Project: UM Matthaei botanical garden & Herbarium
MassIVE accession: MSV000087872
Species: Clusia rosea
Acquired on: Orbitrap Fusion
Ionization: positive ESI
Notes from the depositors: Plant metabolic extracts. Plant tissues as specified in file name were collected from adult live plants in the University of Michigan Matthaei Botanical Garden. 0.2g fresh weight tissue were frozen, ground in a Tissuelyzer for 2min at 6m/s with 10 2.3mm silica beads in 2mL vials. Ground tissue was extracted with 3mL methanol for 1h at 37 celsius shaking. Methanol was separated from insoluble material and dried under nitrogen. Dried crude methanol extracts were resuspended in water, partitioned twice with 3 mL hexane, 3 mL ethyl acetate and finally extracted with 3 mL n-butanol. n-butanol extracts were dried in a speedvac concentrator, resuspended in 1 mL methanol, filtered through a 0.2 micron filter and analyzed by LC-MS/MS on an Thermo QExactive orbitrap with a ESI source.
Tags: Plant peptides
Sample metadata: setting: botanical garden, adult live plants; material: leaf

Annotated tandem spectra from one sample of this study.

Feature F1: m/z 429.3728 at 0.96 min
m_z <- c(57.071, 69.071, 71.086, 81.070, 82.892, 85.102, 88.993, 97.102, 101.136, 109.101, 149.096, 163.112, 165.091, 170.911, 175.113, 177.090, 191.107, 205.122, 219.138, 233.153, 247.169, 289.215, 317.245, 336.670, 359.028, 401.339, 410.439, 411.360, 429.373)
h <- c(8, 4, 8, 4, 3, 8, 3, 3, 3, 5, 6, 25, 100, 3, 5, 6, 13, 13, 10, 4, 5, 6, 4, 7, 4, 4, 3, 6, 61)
label <- c("C4H9+", "C5H9+", "C5H11+", NA, NA, "C6H13+", NA, NA, NA, "C8H13+", "C10H13O+", "C11H15O+", "C10H13O2+", NA, "C12H15O+", "C11H13O2+", "C12H15O2+", "C13H17O2+", "C14H19O2+", NA, "C16H23O2+", "C19H29O2+", NA, NA, NA, NA, NA, NA, "C29H49O2+ precursor")
Identity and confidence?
Composition C29H49O2+; not identified further. Class: Prenol lipids.

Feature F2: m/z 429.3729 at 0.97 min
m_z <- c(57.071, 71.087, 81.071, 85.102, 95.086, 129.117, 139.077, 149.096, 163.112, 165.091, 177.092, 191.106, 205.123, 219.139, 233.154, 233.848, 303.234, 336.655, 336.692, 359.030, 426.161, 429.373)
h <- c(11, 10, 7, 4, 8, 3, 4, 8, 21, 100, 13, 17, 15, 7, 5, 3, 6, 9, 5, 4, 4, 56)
label <- c("C4H9+", "C5H11+", "C6H9+", "C6H13+", "C7H11+", NA, NA, "C10H13O+", "C11H15O+", "C10H13O2+", "C11H13O2+", "C12H15O2+", "C13H17O2+", "C14H19O2+", "C15H21O2+", NA, NA, NA, NA, NA, NA, "C29H49O2+ precursor")
What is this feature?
Composition C29H49O2+; not identified further. Class: Prenol lipids.
Possible structures (probability): Cc1c(C)c2c(c(C)c1O)C=CC(C)(CCCC(C)CCCC(C)CCCC(C)C)O2 as [M+H]+ (0.12); Tocopherylquinone, CC1=C(C)C(=O)C(CCC(C)(O)CCCC(C)CCCC(C)CCCC(C)C)=C(C)C1=O as [M+H-H2O]+ (0.09); Cc1c(C)c2c(c(C)c1O)CCC(C)(CCCC(C)CCCC(C)CCCC(C)(C)O)O2 as [M+H-H2O]+ (0.04); 13-hydroxy-alpha-tocopherol, Cc1c(C)c2c(c(C)c1O)CCC(C)(CCCC(C)CCCC(C)CCCC(C)CO)O2 as [M+H-H2O]+ (0.03); none of these (0.72)

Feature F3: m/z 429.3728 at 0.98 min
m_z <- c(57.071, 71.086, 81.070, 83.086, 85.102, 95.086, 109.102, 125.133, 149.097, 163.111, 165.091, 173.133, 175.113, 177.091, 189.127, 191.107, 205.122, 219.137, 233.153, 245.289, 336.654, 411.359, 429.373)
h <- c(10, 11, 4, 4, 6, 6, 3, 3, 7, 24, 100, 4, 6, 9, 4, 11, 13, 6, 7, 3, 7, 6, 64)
label <- c("C4H9+", "C5H11+", NA, NA, "C6H13+", "C7H11+", NA, NA, "C10H13O+", "C11H15O+", "C10H13O2+", NA, NA, "C11H13O2+", "C13H17O+", "C12H15O2+", "C13H17O2+", "C14H19O2+", "C15H21O2+", NA, NA, NA, "C29H49O2+ precursor")
What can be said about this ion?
Composition C29H49O2+; not identified further. Class: Prenol lipids.

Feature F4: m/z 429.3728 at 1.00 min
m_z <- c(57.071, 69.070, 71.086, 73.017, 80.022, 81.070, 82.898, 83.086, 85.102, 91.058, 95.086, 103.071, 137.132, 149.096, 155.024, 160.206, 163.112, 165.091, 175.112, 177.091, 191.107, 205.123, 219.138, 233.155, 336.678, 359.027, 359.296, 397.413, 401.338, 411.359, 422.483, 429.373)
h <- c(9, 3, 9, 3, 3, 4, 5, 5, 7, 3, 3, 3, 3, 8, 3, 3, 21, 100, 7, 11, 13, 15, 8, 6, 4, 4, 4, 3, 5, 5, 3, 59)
label <- c("C4H9+", NA, "C5H11+", NA, NA, "C6H9+", NA, "C6H11+", "C6H13+", NA, NA, NA, NA, "C10H13O+", NA, NA, "C11H15O+", "C10H13O2+", "C12H15O+", "C11H13O2+", "C12H15O2+", "C13H17O2+", "C14H19O2+", "C15H21O2+", NA, NA, NA, NA, NA, NA, NA, "C29H49O2+ precursor")
Annotation?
Composition C29H49O2+; not identified further. Class: Prenol lipids.

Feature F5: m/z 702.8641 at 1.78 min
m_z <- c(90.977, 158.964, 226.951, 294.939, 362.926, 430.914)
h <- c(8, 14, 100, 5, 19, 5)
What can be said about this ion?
Unknown.

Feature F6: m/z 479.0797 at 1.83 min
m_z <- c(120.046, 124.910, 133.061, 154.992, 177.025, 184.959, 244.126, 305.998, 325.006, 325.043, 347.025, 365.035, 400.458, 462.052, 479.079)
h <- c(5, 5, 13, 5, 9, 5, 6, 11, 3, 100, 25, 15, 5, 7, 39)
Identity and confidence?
Unknown.

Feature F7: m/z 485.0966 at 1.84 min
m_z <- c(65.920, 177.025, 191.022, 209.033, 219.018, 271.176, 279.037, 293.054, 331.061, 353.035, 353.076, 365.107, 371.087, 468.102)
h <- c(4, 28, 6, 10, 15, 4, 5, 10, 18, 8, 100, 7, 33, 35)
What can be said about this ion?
Not annotated.

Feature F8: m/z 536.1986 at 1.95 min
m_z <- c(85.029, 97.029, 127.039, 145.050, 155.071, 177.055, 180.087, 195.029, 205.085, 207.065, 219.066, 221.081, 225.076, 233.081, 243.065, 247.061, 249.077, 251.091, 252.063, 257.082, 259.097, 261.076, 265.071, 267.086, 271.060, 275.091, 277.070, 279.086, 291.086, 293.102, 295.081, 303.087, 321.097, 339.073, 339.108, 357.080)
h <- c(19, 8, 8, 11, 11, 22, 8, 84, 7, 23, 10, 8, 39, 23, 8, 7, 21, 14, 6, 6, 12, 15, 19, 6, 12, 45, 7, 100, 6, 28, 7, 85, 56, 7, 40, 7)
label <- c("C4H5O2+", "C5H5O2+", NA, "C6H9O4+", "C8H11O3+", "C10H9O3+", "C6H14NO5+", "C9H7O5+", "C12H13O3+", "C11H11O4+", "C12H11O4+", "C12H13O4+", "C11H13O5+", "C13H13O4+", "C14H11O4+", "C13H11O5+", "C13H13O5+", "C13H15O5+", NA, "C15H13O4+", "C15H15O4+", "C14H13O5+", "C13H13O6+", "C13H15O6+", "C15H11O5+", "C15H15O5+", "C14H13O6+", "C14H15O6+", "C15H15O6+", "C15H17O6+", "C14H15O7+", NA, NA, NA, "C16H19O8+", NA)
What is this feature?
Ion C22H34NO14+, likely [M+NH4]+ of C22H30O14; structure open.

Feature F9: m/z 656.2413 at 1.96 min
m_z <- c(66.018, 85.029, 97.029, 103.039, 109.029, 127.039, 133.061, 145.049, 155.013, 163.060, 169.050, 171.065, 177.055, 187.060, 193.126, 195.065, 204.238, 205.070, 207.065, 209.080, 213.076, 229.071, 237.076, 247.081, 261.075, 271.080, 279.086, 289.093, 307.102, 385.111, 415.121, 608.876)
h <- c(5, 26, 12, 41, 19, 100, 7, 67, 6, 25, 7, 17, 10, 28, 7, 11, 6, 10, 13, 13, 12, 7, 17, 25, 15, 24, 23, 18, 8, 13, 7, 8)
label <- c(NA, "C4H5O2+", "C5H5O2+", "C4H7O3+", "C6H5O2+", NA, NA, "C6H9O4+", NA, "C6H11O5+", "C8H9O4+", "C8H11O4+", "C10H9O3+", "C8H11O5+", NA, "C10H11O4+", NA, "C8H13O6+", "C11H11O4+", "C11H13O4+", "C10H13O5+", "C10H13O6+", "C12H13O5+", "C10H15O7+", "C14H13O5+", "C12H15O7+", "C14H15O6+", "C12H17O8+", "C12H19O9+", NA, NA, NA)
Identity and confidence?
Ion C26H42NO18+, likely [M+NH4]+ of C26H38O18; structure open.

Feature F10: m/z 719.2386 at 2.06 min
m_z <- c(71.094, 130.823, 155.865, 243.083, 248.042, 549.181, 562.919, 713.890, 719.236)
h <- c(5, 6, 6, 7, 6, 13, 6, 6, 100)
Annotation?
Unassigned.

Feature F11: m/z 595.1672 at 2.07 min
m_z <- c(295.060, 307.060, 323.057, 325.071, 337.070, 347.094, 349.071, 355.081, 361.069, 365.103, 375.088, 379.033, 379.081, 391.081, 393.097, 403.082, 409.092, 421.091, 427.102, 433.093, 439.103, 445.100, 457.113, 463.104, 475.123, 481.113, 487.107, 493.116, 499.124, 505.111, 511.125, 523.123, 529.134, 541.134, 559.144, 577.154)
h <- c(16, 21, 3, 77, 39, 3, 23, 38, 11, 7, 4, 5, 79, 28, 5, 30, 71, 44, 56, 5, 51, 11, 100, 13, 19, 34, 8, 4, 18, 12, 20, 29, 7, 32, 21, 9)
label <- c("C17H11O5+", "C18H11O5+", NA, "C18H13O6+", "C19H13O6+", NA, NA, "C19H15O7+", NA, "C21H17O6+", NA, NA, NA, NA, NA, NA, NA, NA, "C22H19O9+", "C24H17O8+", NA, NA, "C23H21O10+", "C25H19O9+", NA, "C25H21O10+", "C20H23O14+", NA, "C25H23O11+ (loss of C2H8O4)", "C27H21O10+ (loss of H10O5)", "C26H23O11+ (loss of CH8O4)", "C27H23O11+ (loss of H8O4)", NA, "C27H25O12+ (loss of 3 H2O)", "C27H27O13+ (loss of 2 H2O)", NA)
Annotation?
Vicenin 2, C27H30O15, [M+H]+, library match (level 2). SMILES O=c1cc(-c2ccc(O)cc2)oc2c(C3OC(CO)C(O)C(O)C3O)c(O)c(C3OC(CO)C(O)C(O)C3O)c(O)c12. Class: Phenylpropanoids and polyketides > Flavonoids.

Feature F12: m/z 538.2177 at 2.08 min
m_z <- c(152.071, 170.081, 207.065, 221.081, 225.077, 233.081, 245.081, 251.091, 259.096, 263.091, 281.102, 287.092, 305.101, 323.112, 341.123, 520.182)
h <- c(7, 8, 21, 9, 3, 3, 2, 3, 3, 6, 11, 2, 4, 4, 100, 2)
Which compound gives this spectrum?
Not annotated.

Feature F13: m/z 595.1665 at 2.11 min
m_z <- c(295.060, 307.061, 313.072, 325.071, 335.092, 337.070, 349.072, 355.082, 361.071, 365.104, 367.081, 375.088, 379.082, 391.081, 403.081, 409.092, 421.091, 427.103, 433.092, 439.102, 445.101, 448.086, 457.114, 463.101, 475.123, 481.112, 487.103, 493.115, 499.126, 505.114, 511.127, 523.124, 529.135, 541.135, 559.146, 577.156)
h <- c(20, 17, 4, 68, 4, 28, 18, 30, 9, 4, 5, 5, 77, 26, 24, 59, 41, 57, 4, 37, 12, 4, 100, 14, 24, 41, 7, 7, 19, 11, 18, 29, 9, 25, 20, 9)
label <- c("C17H11O5+", "C18H11O5+", "C17H13O6+", "C18H13O6+", NA, "C19H13O6+", NA, "C19H15O7+", NA, NA, "C20H15O7+", NA, NA, NA, NA, NA, NA, "C22H19O9+", "C24H17O8+", NA, NA, NA, "C23H21O10+", "C25H19O9+", NA, "C25H21O10+", NA, "C26H21O10+", NA, "C27H21O10+ (loss of H10O5)", NA, "C27H23O11+ (loss of H8O4)", NA, "C27H25O12+ (loss of 3 H2O)", "C27H27O13+ (loss of 2 H2O)", NA)
Best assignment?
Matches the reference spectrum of Vicenin 2. Formula C27H30O15, ion [M+H]+, structure O=c1cc(-c2ccc(O)cc2)oc2c(C3OC(CO)C(O)C(O)C3O)c(O)c(C3OC(CO)C(O)C(O)C3O)c(O)c12. Class: Phenylpropanoids and polyketides > Flavonoids.

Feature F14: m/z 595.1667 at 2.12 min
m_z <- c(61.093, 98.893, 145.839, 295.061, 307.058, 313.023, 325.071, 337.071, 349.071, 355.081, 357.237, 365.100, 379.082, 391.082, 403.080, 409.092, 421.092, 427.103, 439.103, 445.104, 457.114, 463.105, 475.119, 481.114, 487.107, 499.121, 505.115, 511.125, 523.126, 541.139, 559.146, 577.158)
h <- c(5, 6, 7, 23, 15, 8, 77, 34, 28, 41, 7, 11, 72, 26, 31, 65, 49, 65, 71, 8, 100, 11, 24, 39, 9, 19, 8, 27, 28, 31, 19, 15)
label <- c(NA, NA, NA, "C17H11O5+", NA, NA, "C18H13O6+", "C19H13O6+", NA, "C19H15O7+", NA, NA, NA, NA, NA, NA, NA, "C22H19O9+", NA, NA, "C23H21O10+", "C25H19O9+", NA, "C25H21O10+", "C20H23O14+", NA, "C27H21O10+ (loss of H10O5)", "C26H23O11+ (loss of CH8O4)", "C27H23O11+ (loss of H8O4)", NA, "C27H27O13+ (loss of 2 H2O)", NA)
Best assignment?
Neutral formula C27H30O15 ([M+H]+); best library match Vicenin 2, SMILES O=c1cc(-c2ccc(O)cc2)oc2c(C3OC(CO)C(O)C(O)C3O)c(O)c(C3OC(CO)C(O)C(O)C3O)c(O)c12. The isomer 5,7-dihydroxy-3-(4-hydroxyphenyl)-6,8-bis[3,4,5-trihydroxy-6-(hydroxymethyl)oxan-2-yl]chromen-4-one (O=c1c(-c2ccc(O)cc2)coc2c(C3OC(CO)C(O)C(O)C3O)c(O)c(C3OC(CO)C(O)C(O)C3O)c(O)c12) fits about as well. Class: Phenylpropanoids and polyketides / Flavonoids.

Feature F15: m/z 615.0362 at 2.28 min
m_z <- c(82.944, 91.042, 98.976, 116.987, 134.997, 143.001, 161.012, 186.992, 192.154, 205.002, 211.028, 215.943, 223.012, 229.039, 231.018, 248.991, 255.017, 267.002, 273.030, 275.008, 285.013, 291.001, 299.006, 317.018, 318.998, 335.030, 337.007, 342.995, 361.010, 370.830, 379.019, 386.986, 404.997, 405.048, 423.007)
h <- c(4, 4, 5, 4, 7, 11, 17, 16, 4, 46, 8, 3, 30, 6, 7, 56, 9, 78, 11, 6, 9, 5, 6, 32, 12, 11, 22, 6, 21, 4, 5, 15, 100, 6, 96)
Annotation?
No annotation.

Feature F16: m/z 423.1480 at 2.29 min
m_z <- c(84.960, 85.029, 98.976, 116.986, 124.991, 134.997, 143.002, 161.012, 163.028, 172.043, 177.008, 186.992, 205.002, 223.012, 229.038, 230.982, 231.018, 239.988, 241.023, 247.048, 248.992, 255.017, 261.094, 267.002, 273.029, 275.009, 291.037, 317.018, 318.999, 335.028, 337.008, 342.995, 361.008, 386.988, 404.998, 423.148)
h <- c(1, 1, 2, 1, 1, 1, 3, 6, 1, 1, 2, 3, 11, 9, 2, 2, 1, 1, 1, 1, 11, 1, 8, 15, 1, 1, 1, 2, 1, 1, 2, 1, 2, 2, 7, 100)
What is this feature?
No annotation.

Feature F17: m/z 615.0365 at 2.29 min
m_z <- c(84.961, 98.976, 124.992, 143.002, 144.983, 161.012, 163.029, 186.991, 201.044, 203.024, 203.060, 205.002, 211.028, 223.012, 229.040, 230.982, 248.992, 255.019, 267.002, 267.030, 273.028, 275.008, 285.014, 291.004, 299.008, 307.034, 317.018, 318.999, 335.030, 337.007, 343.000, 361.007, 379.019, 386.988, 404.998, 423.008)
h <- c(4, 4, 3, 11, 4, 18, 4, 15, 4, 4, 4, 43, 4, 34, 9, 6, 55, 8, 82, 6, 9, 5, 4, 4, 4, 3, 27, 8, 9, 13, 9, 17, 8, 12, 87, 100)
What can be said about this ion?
No annotation.

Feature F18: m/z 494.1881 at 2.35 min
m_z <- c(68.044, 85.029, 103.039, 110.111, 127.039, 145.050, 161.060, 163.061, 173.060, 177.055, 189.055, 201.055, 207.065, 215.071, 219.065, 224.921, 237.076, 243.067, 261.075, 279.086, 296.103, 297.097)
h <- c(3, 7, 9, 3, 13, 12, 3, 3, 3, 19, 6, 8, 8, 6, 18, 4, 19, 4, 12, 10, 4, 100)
label <- c(NA, "C4H5O2+", "C4H7O3+", NA, NA, "C6H9O4+", NA, NA, NA, "C10H9O3+", "C11H9O3+", "C12H9O3+", "C11H11O4+", "C13H11O3+", "C12H11O4+", NA, "C12H13O5+", NA, "C14H13O5+", NA, NA, "C14H17O7+")
Best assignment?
Ion C20H32NO13+, likely [M+NH4]+ of C20H28O13; structure open.
